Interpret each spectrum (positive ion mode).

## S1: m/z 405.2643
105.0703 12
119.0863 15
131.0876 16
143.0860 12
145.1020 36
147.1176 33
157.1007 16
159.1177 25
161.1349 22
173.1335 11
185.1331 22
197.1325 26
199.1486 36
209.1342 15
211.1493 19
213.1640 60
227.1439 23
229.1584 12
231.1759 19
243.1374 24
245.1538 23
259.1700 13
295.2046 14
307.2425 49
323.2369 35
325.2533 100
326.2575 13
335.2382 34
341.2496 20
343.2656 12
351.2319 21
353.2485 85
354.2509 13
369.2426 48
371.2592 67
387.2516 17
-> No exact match. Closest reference: a known compound, C=CCCCCOC(=O)CCC(C)C1CCC2C3C(O)CC4CC(O)CCC4(C)C3CC(=O)C12C ([M+H]+ 489.3575), shifted by -84.0939 (-C6H12). Ion C24H37O5+, neutral C24H36O5. The formula is firmer than the structure. Elutes at 188 s.
Peak assignments: m/z 387.2516 C24H35O4+ (loss of H2O); m/z 369.2426 C24H33O3+ (loss of 2 H2O); m/z 351.2319 C24H31O2+ (loss of 3 H2O); m/z 343.2656 C23H35O2+ (loss of CH2O3); m/z 325.2533 C23H33O+ (loss of CH4O4); m/z 307.2425 C23H31+ (loss of CH6O5); m/z 295.2046 C21H27O+; m/z 259.1700 C17H23O2+; m/z 245.1538 C16H21O2+; m/z 243.1374 C16H19O2+; m/z 231.1759 C16H23O+; m/z 227.1439 C16H19O+; m/z 213.1640 C16H21+; m/z 211.1493 C16H19+; m/z 209.1342 C16H17+; m/z 199.1486 C15H19+; m/z 197.1325 C15H17+; m/z 185.1331 C14H17+; m/z 173.1335 C13H17+; m/z 159.1177 C12H15+; m/z 157.1007 C12H13+; m/z 147.1176 C11H15+; m/z 145.1020 C11H13+; m/z 143.0860 C11H11+; m/z 119.0863 C9H11+; m/z 105.0703 C8H9+

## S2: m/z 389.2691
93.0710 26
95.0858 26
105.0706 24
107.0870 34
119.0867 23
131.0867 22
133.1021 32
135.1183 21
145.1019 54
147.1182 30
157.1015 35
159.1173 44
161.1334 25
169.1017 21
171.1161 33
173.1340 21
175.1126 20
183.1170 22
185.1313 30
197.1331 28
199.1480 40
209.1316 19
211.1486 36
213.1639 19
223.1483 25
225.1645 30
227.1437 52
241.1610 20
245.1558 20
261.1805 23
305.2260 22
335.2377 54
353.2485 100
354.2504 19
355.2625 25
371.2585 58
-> Composition C24H37O4+; not identified further. Class: Steroids and steroid derivatives. Elutes at 191 s.
Peak assignments: m/z 371.2585 C24H35O3+ (loss of H2O); m/z 353.2485 C24H33O2+ (loss of 2 H2O); m/z 335.2377 C24H31O+ (loss of 3 H2O); m/z 305.2260 C23H29+ (loss of CH8O4); m/z 245.1558 C16H21O2+; m/z 241.1610 C17H21O+; m/z 227.1437 C16H19O+; m/z 225.1645 C17H21+; m/z 213.1639 C16H21+; m/z 211.1486 C16H19+; m/z 209.1316 C16H17+; m/z 199.1480 C15H19+; m/z 197.1331 C15H17+; m/z 183.1170 C14H15+; m/z 175.1126 C12H15O+; m/z 173.1340 C13H17+; m/z 171.1161 C13H15+; m/z 169.1017 C13H13+; m/z 161.1334 C12H17+; m/z 159.1173 C12H15+; m/z 157.1015 C12H13+; m/z 147.1182 C11H15+; m/z 145.1019 C11H13+; m/z 133.1021 C10H13+; m/z 131.0867 C10H11+; m/z 119.0867 C9H11+; m/z 107.0870 C8H11+; m/z 105.0706 C8H9+; m/z 95.0858 C7H11+; m/z 93.0710 C7H9+

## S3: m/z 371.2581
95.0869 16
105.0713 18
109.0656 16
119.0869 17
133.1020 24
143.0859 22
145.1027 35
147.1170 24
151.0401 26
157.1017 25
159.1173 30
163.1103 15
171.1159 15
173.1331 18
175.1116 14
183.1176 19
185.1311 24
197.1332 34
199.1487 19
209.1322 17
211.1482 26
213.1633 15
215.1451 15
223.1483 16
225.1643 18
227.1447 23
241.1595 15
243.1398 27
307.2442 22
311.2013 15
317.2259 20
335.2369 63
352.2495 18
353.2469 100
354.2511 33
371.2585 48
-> Composition C24H35O3+; not identified further. Class: Steroids and steroid derivatives. Possibly formed in the source. Elutes at 199 s.
Peak assignments: m/z 371.2585 C24H35O3+ (precursor); m/z 353.2469 C24H33O2+ (loss of H2O); m/z 335.2369 C24H31O+ (loss of 2 H2O); m/z 317.2259 C24H29+ (loss of 3 H2O); m/z 311.2013 C21H27O2+ (loss of C3H8O); m/z 307.2442 C23H31+ (loss of CH2O2 + H2O); m/z 243.1398 C16H19O2+; m/z 241.1595 C17H21O+; m/z 227.1447 C16H19O+; m/z 225.1643 C17H21+; m/z 223.1483 C17H19+; m/z 215.1451 C15H19O+; m/z 213.1633 C16H21+; m/z 211.1482 C16H19+; m/z 209.1322 C16H17+; m/z 199.1487 C15H19+; m/z 197.1332 C15H17+; m/z 183.1176 C14H15+; m/z 175.1116 C12H15O+; m/z 173.1331 C13H17+; m/z 159.1173 C12H15+; m/z 157.1017 C12H13+; m/z 151.0401 C8H7O3+; m/z 147.1170 C11H15+; m/z 145.1027 C11H13+; m/z 143.0859 C11H11+; m/z 133.1020 C10H13+; m/z 119.0869 C9H11+; m/z 109.0656 C7H9O+; m/z 105.0713 C8H9+; m/z 95.0869 C7H11+

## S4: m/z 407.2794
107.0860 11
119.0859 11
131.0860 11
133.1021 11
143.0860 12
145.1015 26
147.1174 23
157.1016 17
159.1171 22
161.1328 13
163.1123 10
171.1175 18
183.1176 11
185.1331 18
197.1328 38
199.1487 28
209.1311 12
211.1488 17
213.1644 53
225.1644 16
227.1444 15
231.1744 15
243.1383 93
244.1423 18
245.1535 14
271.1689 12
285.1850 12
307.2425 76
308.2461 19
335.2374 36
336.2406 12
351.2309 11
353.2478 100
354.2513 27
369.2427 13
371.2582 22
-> C24H38O5, seen as [M+H]+. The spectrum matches 3-alpha-7-beta-12-keto, CC(CCC(=O)O)C1CCC2C3C(O)CC4CC(O)CCC4(C)C3CC(=O)C12C (MSI level 2). Elutes at 200 s.
Peak assignments: m/z 371.2582 C24H35O3+ (loss of 2 H2O); m/z 353.2478 C24H33O2+ (loss of 3 H2O); m/z 335.2374 C24H31O+ (loss of H8O4); m/z 307.2425 C23H31+; m/z 245.1535 C16H21O2+; m/z 231.1744 C16H23O+; m/z 213.1644 C16H21+; m/z 211.1488 C16H19+; m/z 199.1487 C15H19+; m/z 197.1328 C15H17+; m/z 185.1331 C14H17+; m/z 183.1176 C14H15+; m/z 171.1175 C13H15+; m/z 163.1123 C11H15O+; m/z 161.1328 C12H17+; m/z 159.1171 C12H15+; m/z 157.1016 C12H13+; m/z 147.1174 C11H15+; m/z 145.1015 C11H13+; m/z 143.0860 C11H11+; m/z 133.1021 C10H13+; m/z 131.0860 C10H11+; m/z 119.0859 C9H11+; m/z 107.0860 C8H11+

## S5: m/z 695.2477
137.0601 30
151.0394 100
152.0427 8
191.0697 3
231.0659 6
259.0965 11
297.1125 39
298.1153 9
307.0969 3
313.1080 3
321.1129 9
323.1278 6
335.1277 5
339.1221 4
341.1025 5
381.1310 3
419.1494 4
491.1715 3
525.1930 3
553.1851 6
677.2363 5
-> Composition C40H39O11+; not identified further. Elutes at 207 s.
Peak assignments: m/z 677.2363 C40H37O10+ (loss of H2O); m/z 553.1851 C33H29O8+; m/z 341.1025 C19H17O6+; m/z 335.1277 C21H19O4+; m/z 323.1278 C20H19O4+; m/z 321.1129 C20H17O4+; m/z 297.1125 C18H17O4+; m/z 259.0965 C15H15O4+; m/z 231.0659 C13H11O4+; m/z 151.0394 C8H7O3+; m/z 137.0601 C8H9O2+

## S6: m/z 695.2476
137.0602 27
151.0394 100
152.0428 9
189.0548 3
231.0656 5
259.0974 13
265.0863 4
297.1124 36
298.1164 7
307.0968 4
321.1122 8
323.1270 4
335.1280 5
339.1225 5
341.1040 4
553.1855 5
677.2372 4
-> Composition C40H39O11+; not identified further. Elutes at 208 s.
Peak assignments: m/z 553.1855 C33H29O8+; m/z 341.1040 C19H17O6+; m/z 339.1225 C20H19O5+; m/z 335.1280 C21H19O4+; m/z 323.1270 C20H19O4+; m/z 321.1122 C20H17O4+; m/z 307.0968 C19H15O4+; m/z 297.1124 C18H17O4+; m/z 265.0863 C17H13O3+; m/z 259.0974 C15H15O4+; m/z 231.0656 C13H11O4+; m/z 151.0394 C8H7O3+; m/z 137.0602 C8H9O2+

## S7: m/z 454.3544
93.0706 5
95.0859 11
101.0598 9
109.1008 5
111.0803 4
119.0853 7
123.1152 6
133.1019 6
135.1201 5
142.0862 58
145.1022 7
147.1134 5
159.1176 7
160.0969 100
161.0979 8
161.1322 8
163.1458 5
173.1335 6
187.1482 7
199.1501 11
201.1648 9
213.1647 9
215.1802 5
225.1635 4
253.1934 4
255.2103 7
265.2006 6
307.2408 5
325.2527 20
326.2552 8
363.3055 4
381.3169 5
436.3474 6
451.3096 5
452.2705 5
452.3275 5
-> Tentative composition C26H48NO5+. Elutes at 225 s.
Peak assignments: m/z 325.2527 C23H33O+; m/z 307.2408 C23H31+; m/z 265.2006 C13H29O5+; m/z 225.1635 C17H21+; m/z 215.1802 C16H23+; m/z 213.1647 C16H21+; m/z 201.1648 C15H21+; m/z 199.1501 C15H19+; m/z 187.1482 C14H19+; m/z 173.1335 C13H17+; m/z 161.1322 C12H17+; m/z 160.0969 C7H14NO3+; m/z 159.1176 C12H15+; m/z 145.1022 C11H13+; m/z 142.0862 C7H12NO2+; m/z 133.1019 C10H13+; m/z 119.0853 C9H11+; m/z 111.0803 C7H11O+; m/z 109.1008 C8H13+; m/z 101.0598 C5H9O2+; m/z 95.0859 C7H11+; m/z 93.0706 C7H9+
Ranked candidates: CCCCCCCCCCCCCC(CC1OC(=O)C1C)OC(=O)C(CC(C)C)NC=O as [M+H]+ (0.15); CCC1C(O)C2C3CCC(C(C)CCC(=O)O)C3(C)CC(O)C2C2(C)CCC(O)CC12 as [M+NH4]+ (0.04); CCCCCCCCCCC1C(=O)OC1CC(CCCC)OC(=O)C(CC(C)C)NC=O as [M+H]+ (0.03); not listed (0.78)

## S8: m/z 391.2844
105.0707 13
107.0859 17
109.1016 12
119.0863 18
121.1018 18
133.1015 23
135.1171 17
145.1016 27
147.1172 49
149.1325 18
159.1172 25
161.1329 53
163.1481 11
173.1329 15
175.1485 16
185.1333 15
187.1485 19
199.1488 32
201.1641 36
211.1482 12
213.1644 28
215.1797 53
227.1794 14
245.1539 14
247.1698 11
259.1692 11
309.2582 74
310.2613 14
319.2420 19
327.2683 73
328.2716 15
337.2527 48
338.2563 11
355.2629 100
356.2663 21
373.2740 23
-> Neutral formula C24H38O4 ([M+H]+); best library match 12-Ketolithocholic acid, SMILES CC(CCC(=O)O)C1CCC2C3CCC4CC(O)CCC4(C)C3CC(=O)C12C. Elutes at 227 s.
Peak assignments: m/z 373.2740 C24H37O3+ (loss of H2O); m/z 355.2629 C24H35O2+ (loss of 2 H2O); m/z 337.2527 C24H33O+ (loss of 3 H2O); m/z 327.2683 C23H35O+ (loss of CH2O2 + H2O); m/z 319.2420 C24H31+ (loss of H8O4); m/z 309.2582 C23H33+ (loss of CH6O4); m/z 259.1692 C17H23O2+; m/z 247.1698 C16H23O2+; m/z 245.1539 C16H21O2+; m/z 227.1794 C17H23+; m/z 215.1797 C16H23+; m/z 213.1644 C16H21+; m/z 211.1482 C16H19+; m/z 201.1641 C15H21+; m/z 199.1488 C15H19+; m/z 187.1485 C14H19+; m/z 185.1333 C14H17+; m/z 175.1485 C13H19+; m/z 173.1329 C13H17+; m/z 163.1481 C12H19+; m/z 161.1329 C12H17+; m/z 159.1172 C12H15+; m/z 149.1325 C11H17+; m/z 147.1172 C11H15+; m/z 145.1016 C11H13+; m/z 133.1015 C10H13+; m/z 119.0863 C9H11+; m/z 109.1016 C8H13+; m/z 107.0859 C8H11+; m/z 105.0707 C8H9+
